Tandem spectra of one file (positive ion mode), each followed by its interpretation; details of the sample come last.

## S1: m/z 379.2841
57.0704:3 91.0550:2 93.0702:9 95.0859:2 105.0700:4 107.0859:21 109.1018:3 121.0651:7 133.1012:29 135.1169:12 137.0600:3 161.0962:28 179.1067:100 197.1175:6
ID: Best ion formula, uncertain: C23H39O4+. (p = 0.82). Eluted at 409 s.
Peak formulas, by exact mass: 93.0702 C7H9+; 107.0859 C8H11+; 121.0651 C8H9O+; 133.1012 C10H13+; 135.1169 C10H15+; 161.0962 C11H13O+; 179.1067 C11H15O2+; 197.1175 C11H17O3+ loss of C12H22O

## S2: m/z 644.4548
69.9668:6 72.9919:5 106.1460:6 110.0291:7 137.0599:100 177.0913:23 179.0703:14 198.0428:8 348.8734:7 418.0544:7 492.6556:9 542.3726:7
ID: No annotation. Eluted at 405 s.

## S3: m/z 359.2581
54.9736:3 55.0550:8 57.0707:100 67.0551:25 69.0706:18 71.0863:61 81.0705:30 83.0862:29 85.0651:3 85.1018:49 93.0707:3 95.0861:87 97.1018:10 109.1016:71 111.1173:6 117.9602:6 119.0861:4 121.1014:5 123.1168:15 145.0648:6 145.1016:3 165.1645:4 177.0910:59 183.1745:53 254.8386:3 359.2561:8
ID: Composition C23H35O3+; not identified further. (p = 0.94). Eluted at 409 s.
Peak formulas, by exact mass: 55.0550 C4H7+; 57.0707 C4H9+; 67.0551 C5H7+; 69.0706 C5H9+; 71.0863 C5H11+; 81.0705 C6H9+; 83.0862 C6H11+; 85.1018 C6H13+; 95.0861 C7H11+; 97.1018 C7H13+; 109.1016 C8H13+; 111.1173 C8H15+; 121.1014 C9H13+; 123.1168 C9H15+; 145.0648 C10H9O+; 165.1645 C12H21+ loss of C11H14O3; 177.0910 C11H13O2+ loss of C12H22O; 183.1745 C12H23O+ loss of C11H12O2; 359.2561 C23H35O3+ precursor

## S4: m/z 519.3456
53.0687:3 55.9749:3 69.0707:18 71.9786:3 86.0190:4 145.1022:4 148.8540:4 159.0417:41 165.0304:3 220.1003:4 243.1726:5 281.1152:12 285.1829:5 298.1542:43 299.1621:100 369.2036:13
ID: Unassigned. Eluted at 407 s.

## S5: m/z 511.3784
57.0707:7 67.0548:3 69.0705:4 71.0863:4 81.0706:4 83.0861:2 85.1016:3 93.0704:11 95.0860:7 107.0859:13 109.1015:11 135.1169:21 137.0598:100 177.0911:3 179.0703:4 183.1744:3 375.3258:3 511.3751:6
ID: Best ion formula, uncertain: C33H51O4+. (p = 0.59). Eluted at 438 s.
Peak formulas, by exact mass: 57.0707 C4H9+; 93.0704 C7H9+; 95.0860 C7H11+; 107.0859 C8H11+; 109.1015 C8H13+; 135.1169 C10H15+; 511.3751 C33H51O4+ precursor

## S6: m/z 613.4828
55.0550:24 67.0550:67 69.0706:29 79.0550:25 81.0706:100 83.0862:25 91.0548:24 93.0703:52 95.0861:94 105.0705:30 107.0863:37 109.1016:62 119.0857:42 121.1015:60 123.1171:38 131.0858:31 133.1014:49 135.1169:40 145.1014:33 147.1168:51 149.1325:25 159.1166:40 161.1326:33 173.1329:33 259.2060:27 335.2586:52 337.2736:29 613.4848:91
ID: Ion C39H65O5+, likely [M+H]+ of C39H64O5; structure open. (p = 0.96). Eluted at 427 s.
Peak formulas, by exact mass: 55.0550 C4H7+; 67.0550 C5H7+; 69.0706 C5H9+; 79.0550 C6H7+; 81.0706 C6H9+; 83.0862 C6H11+; 91.0548 C7H7+; 93.0703 C7H9+; 95.0861 C7H11+; 105.0705 C8H9+; 107.0863 C8H11+; 109.1016 C8H13+; 119.0857 C9H11+; 121.1015 C9H13+; 123.1171 C9H15+; 131.0858 C10H11+; 133.1014 C10H13+; 135.1169 C10H15+; 145.1014 C11H13+; 147.1168 C11H15+; 149.1325 C11H17+; 159.1166 C12H15+; 161.1326 C12H17+; 173.1329 C13H17+; 259.2060 C18H27O+; 335.2586 C21H35O3+; 337.2736 C21H37O3+; 613.4848 C39H65O5+ precursor

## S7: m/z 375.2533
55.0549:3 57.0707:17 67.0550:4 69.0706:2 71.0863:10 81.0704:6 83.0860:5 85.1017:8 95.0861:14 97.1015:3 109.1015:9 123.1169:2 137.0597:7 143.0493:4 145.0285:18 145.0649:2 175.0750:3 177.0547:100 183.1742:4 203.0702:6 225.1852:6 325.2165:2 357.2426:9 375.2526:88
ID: Composition C23H35O4+; not identified further. (p = 1.00). Eluted at 411 s.
Peak formulas, by exact mass: 57.0707 C4H9+; 67.0550 C5H7+; 71.0863 C5H11+; 81.0704 C6H9+; 83.0860 C6H11+; 85.1017 C6H13+; 95.0861 C7H11+; 109.1015 C8H13+; 145.0285 C9H5O2+; 177.0547 C10H9O3+ loss of C13H26O; 183.1742 C12H23O+ loss of C11H12O3; 203.0702 C12H11O3+ loss of C11H24O; 225.1852 C14H25O2+ loss of C9H10O2; 357.2426 C23H33O3+ loss of H2O; 375.2526 C23H35O4+ precursor

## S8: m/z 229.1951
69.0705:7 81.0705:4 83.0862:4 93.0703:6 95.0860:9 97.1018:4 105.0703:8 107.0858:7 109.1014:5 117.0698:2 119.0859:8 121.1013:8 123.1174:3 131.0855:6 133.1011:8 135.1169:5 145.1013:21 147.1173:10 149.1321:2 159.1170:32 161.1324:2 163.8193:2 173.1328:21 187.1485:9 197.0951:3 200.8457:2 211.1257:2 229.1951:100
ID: Composition C17H25+; not identified further. (p = 0.98). Eluted at 403 s.
Peak formulas, by exact mass: 69.0705 C5H9+ loss of C12H16; 81.0705 C6H9+ loss of C11H16; 83.0862 C6H11+ loss of C11H14; 93.0703 C7H9+ loss of C10H16; 95.0860 C7H11+ loss of C10H14; 97.1018 C7H13+ loss of C10H12; 105.0703 C8H9+ loss of C9H16; 107.0858 C8H11+ loss of C9H14; 109.1014 C8H13+ loss of C9H12; 117.0698 C9H9+ loss of C8H16; 119.0859 C9H11+ loss of C8H14; 121.1013 C9H13+ loss of C8H12; 123.1174 C9H15+ loss of C8H10; 131.0855 C10H11+ loss of C7H14; 133.1011 C10H13+ loss of C7H12; 135.1169 C10H15+ loss of C7H10; 145.1013 C11H13+ loss of C6H12; 147.1173 C11H15+ loss of C6H10; 149.1321 C11H17+ loss of C6H8; 159.1170 C12H15+ loss of C5H10; 161.1324 C12H17+ loss of C5H8; 173.1328 C13H17+ loss of C4H8; 187.1485 C14H19+ loss of C3H6; 229.1951 C17H25+ precursor

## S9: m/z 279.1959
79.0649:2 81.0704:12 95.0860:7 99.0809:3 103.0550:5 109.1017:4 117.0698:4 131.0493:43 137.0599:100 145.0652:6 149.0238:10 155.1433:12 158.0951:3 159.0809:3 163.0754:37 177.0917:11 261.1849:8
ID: Composition C17H27O3+; not identified further. (p = 1.00). Eluted at 412 s.
Peak formulas, by exact mass: 81.0704 C6H9+ loss of C11H18O3; 95.0860 C7H11+ loss of C10H16O3; 103.0550 C8H7+ loss of C9H20O3; 117.0698 C9H9+ loss of C8H18O3; 131.0493 C9H7O+ loss of C8H20O2; 145.0652 C10H9O+ loss of C7H18O2; 155.1433 C10H19O+ loss of C7H8O2; 163.0754 C10H11O2+ loss of C7H16O; 177.0917 C11H13O2+ loss of C6H14O; 261.1849 C17H25O2+ loss of H2O

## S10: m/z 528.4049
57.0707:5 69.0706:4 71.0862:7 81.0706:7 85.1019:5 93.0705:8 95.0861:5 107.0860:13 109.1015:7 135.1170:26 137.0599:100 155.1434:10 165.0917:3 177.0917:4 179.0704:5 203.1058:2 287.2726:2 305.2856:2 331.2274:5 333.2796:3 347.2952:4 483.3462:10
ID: Composition C33H54NO4+; not identified further. (p = 0.93). Eluted at 418 s.
Peak formulas, by exact mass: 57.0707 C4H9+; 71.0862 C5H11+; 81.0706 C6H9+; 85.1019 C6H13+; 93.0705 C7H9+; 95.0861 C7H11+; 107.0860 C8H11+; 109.1015 C8H13+; 135.1170 C10H15+; 155.1434 C10H19O+; 177.0917 C11H13O2+; 179.0704 C10H11O3+; 331.2274 C21H31O3+ loss of C12H23NO; 347.2952 C23H39O2+ loss of C10H15NO2; 483.3462 C31H47O4+ loss of C2H7N

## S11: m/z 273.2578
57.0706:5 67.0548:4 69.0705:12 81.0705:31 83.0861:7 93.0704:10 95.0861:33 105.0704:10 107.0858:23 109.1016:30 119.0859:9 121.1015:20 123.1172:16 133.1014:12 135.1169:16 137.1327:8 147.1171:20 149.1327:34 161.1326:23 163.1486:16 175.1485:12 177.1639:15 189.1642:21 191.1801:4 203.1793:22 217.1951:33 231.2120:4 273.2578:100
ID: Composition C20H33+; not identified further. (p = 1.00). Eluted at 393 s.
Peak formulas, by exact mass: 57.0706 C4H9+; 67.0548 C5H7+; 69.0705 C5H9+; 81.0705 C6H9+ loss of C14H24; 83.0861 C6H11+ loss of C14H22; 93.0704 C7H9+ loss of C13H24; 95.0861 C7H11+ loss of C13H22; 105.0704 C8H9+ loss of C12H24; 107.0858 C8H11+ loss of C12H22; 109.1016 C8H13+ loss of C12H20; 119.0859 C9H11+ loss of C11H22; 121.1015 C9H13+ loss of C11H20; 123.1172 C9H15+ loss of C11H18; 133.1014 C10H13+ loss of C10H20; 135.1169 C10H15+ loss of C10H18; 137.1327 C10H17+ loss of C10H16; 147.1171 C11H15+ loss of C9H18; 149.1327 C11H17+ loss of C9H16; 161.1326 C12H17+ loss of C8H16; 163.1486 C12H19+ loss of C8H14; 175.1485 C13H19+ loss of C7H14; 177.1639 C13H21+ loss of C7H12; 189.1642 C14H21+ loss of C6H12; 191.1801 C14H23+ loss of C6H10; 203.1793 C15H23+ loss of C5H10; 217.1951 C16H25+ loss of C4H8; 231.2120 C17H27+ loss of C3H6; 273.2578 C20H33+ precursor

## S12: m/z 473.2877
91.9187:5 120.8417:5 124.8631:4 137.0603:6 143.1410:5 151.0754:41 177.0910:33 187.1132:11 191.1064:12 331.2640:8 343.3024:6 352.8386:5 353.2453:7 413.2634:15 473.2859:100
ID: Unassigned. Eluted at 398 s.

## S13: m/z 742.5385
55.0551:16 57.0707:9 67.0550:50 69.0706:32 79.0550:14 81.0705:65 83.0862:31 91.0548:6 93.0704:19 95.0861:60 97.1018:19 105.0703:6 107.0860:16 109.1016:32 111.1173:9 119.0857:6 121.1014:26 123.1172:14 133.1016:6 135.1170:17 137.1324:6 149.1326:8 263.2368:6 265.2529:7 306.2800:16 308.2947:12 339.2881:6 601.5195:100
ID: [M+H]+ of PE 36:3, C41H76NO8P (rule-based lipid annotation). Only the total of carbons and double bonds is known. Eluted at 408 s.
Peak formulas, by exact mass: 55.0551 C4H7+; 57.0707 C4H9+; 67.0550 C5H7+; 69.0706 C5H9+; 79.0550 C6H7+; 81.0705 C6H9+; 83.0862 C6H11+; 91.0548 C7H7+; 93.0704 C7H9+; 95.0861 C7H11+; 97.1018 C7H13+; 105.0703 C8H9+; 107.0860 C8H11+; 109.1016 C8H13+; 111.1173 C8H15+; 119.0857 C9H11+; 121.1014 C9H13+; 123.1172 C9H15+; 133.1016 C10H13+; 135.1170 C10H15+; 137.1324 C10H17+; 149.1326 C11H17+; 263.2368 C18H31O+; 265.2529 C18H33O+; 306.2800 C20H36NO+; 308.2947 C20H38NO+; 601.5195 C39H69O4+ loss of C2H8NO4P

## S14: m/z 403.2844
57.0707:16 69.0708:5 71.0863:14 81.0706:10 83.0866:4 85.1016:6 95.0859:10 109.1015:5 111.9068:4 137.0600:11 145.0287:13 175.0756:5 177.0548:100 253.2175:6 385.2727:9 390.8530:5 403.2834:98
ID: Composition C25H39O4+; not identified further. Class: Cinnamic acids and derivatives. (p = 1.00). Eluted at 433 s.
Peak formulas, by exact mass: 57.0707 C4H9+; 69.0708 C5H9+; 71.0863 C5H11+; 81.0706 C6H9+; 83.0866 C6H11+; 85.1016 C6H13+; 95.0859 C7H11+; 109.1015 C8H13+; 145.0287 C9H5O2+; 175.0756 C11H11O2+; 177.0548 C10H9O3+; 253.2175 C16H29O2+ loss of C9H10O2; 403.2834 C25H39O4+ precursor

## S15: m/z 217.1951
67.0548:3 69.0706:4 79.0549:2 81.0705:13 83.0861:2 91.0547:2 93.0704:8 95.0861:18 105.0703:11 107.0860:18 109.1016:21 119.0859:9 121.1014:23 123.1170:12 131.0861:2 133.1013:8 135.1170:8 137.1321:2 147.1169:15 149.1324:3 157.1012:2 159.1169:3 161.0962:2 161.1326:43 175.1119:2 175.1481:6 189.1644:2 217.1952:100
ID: Composition C16H25+; not identified further. (p = 1.00). Eluted at 399 s.
Peak formulas, by exact mass: 67.0548 C5H7+ loss of C11H18; 69.0706 C5H9+ loss of C11H16; 79.0549 C6H7+ loss of C10H18; 81.0705 C6H9+ loss of C10H16; 83.0861 C6H11+ loss of C10H14; 91.0547 C7H7+ loss of C9H18; 93.0704 C7H9+ loss of C9H16; 95.0861 C7H11+ loss of C9H14; 105.0703 C8H9+ loss of C8H16; 107.0860 C8H11+ loss of C8H14; 109.1016 C8H13+ loss of C8H12; 119.0859 C9H11+ loss of C7H14; 121.1014 C9H13+ loss of C7H12; 123.1170 C9H15+ loss of C7H10; 133.1013 C10H13+ loss of C6H12; 135.1170 C10H15+ loss of C6H10; 137.1321 C10H17+ loss of C6H8; 147.1169 C11H15+ loss of C5H10; 149.1324 C11H17+ loss of C5H8; 159.1169 C12H15+ loss of C4H10; 161.1326 C12H17+ loss of C4H8; 175.1481 C13H19+ loss of C3H6; 189.1644 C14H21+ loss of C2H4; 217.1952 C16H25+ precursor

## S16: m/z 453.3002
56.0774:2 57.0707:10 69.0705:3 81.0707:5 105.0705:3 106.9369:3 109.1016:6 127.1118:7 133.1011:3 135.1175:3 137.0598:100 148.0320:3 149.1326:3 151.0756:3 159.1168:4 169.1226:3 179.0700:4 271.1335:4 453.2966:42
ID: Ion C29H41O4+, likely [M+H]+ of C29H40O4; structure open. (p = 0.70). Eluted at 393 s.
Peak formulas, by exact mass: 57.0707 C4H9+; 81.0707 C6H9+; 109.1016 C8H13+; 127.1118 C8H15O+; 271.1335 C17H19O3+ loss of C12H22O; 453.2966 C29H41O4+ precursor
Structure candidates for C29H40O4 [M+H]+, most likely first: COc1cc(CCC(=O)C2CCC3C4CC=C5CC(O)CCC5(C)C4CCC23C)ccc1O (in silico) 22%; something else 78%

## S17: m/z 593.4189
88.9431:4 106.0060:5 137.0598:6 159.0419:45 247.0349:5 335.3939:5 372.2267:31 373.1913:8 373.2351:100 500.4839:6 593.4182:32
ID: Unknown. Eluted at 427 s.

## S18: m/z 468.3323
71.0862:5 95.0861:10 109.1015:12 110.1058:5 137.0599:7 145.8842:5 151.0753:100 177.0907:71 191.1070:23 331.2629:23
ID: Best ion formula, uncertain: C26H46NO6+. (p = 0.66). Eluted at 399 s.
Peak formulas, by exact mass: 71.0862 C5H11+; 95.0861 C7H11+; 109.1015 C8H13+; 151.0753 C9H11O2+; 177.0907 C11H13O2+; 191.1070 C12H15O2+; 331.2629 C22H35O2+ loss of C4H11NO4
Structure candidates for C26H42O6 [M+NH4]+, most likely first: methyl diacetoxy-10-gingerdiol, CCCCCCCCCC(CC(CCc1ccc(OC)c(OC)c1)OC(C)=O)OC(C)=O 25%; something else 75%

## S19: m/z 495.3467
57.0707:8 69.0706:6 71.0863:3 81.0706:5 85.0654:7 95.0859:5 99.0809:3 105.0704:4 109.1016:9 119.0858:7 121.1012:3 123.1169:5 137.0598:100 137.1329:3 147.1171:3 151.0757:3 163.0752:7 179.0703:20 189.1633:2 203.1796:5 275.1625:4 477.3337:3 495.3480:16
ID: Composition C32H47O4+; not identified further. (p = 0.94). Eluted at 416 s.
Peak formulas, by exact mass: 57.0707 C4H9+; 69.0706 C5H9+; 81.0706 C6H9+; 85.0654 C5H9O+; 95.0859 C7H11+; 105.0704 C8H9+; 109.1016 C8H13+; 119.0858 C9H11+; 123.1169 C9H15+; 163.0752 C10H11O2+; 179.0703 C10H11O3+; 203.1796 C15H23+; 495.3480 C32H47O4+ precursor

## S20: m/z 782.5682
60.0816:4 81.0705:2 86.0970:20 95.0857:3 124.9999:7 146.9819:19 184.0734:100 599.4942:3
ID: Composition C42H82NNaO8P+; not identified further. (p = 0.95). Eluted at 413 s.
Peak formulas, by exact mass: 86.0970 C5H12N+; 146.9819 C2H5NaO4P+

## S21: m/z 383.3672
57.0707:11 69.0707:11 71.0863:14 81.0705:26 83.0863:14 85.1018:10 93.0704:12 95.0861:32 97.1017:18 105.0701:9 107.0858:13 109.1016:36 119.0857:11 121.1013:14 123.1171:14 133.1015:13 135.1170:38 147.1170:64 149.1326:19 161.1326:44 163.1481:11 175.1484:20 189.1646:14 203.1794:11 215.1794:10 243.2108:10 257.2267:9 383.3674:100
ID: Composition C28H47+; not identified further. (p = 1.00). Eluted at 424 s.
Peak formulas, by exact mass: 57.0707 C4H9+; 69.0707 C5H9+; 71.0863 C5H11+; 81.0705 C6H9+; 83.0863 C6H11+; 85.1018 C6H13+; 93.0704 C7H9+; 95.0861 C7H11+; 97.1017 C7H13+; 105.0701 C8H9+; 107.0858 C8H11+; 109.1016 C8H13+; 119.0857 C9H11+; 121.1013 C9H13+; 123.1171 C9H15+; 133.1015 C10H13+; 135.1170 C10H15+; 147.1170 C11H15+; 149.1326 C11H17+; 161.1326 C12H17+; 163.1481 C12H19+; 175.1484 C13H19+; 189.1646 C14H21+ loss of C14H26; 203.1794 C15H23+ loss of C13H24; 215.1794 C16H23+ loss of C12H24; 243.2108 C18H27+ loss of C10H20; 257.2267 C19H29+ loss of C9H18; 383.3674 C28H47+ precursor
Structure candidates, most likely first: Campesterol, CC(C)C(C)CCC(C)C1CCC2C3CC=C4CC(O)CCC4(C)C3CCC12C as [M+H-H2O]+ 26%; 6alpha-hydroxycampestanol, CC(C)C(C)CCC(C)C1CCC2C3CC(O)C4CC(O)CCC4(C)C3CCC12C as [M+H-2H2O]+ 4%; something else 70%

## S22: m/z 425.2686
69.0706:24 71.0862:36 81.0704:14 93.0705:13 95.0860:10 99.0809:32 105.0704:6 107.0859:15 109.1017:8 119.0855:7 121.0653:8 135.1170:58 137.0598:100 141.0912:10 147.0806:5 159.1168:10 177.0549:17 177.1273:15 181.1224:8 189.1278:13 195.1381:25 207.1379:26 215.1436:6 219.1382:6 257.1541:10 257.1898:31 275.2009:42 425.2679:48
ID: Ion C27H37O4+, likely [M+H]+ of C27H36O4; structure open. (p = 0.79). Eluted at 402 s.
Peak formulas, by exact mass: 69.0706 C5H9+; 71.0862 C5H11+; 81.0704 C6H9+; 93.0705 C7H9+; 95.0860 C7H11+; 99.0809 C6H11O+; 105.0704 C8H9+; 107.0859 C8H11+; 109.1017 C8H13+; 119.0855 C9H11+; 121.0653 C8H9O+; 135.1170 C10H15+; 141.0912 C8H13O2+; 147.0806 C10H11O+; 159.1168 C12H15+; 177.0549 C10H9O3+; 177.1273 C12H17O+; 181.1224 C11H17O2+; 189.1278 C13H17O+; 195.1381 C12H19O2+; 207.1379 C13H19O2+; 215.1436 C15H19O+; 219.1382 C14H19O2+; 257.1541 C17H21O2+ loss of C10H16O2; 257.1898 C18H25O+ loss of C9H12O3; 275.2009 C18H27O2+ loss of C9H10O2; 425.2679 C27H37O4+ precursor

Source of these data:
Organism listed for the study: Homo sapiens
Mass spectrometer: Q Exactive
Study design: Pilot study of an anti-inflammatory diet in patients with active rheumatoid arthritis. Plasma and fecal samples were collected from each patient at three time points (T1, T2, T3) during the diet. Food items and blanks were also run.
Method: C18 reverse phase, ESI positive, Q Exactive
Extract: methanol-water (1:1)
Material: food: ginger
Study: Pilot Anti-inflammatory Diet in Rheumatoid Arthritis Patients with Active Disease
Keywords: rheumatoid arthritis, diet
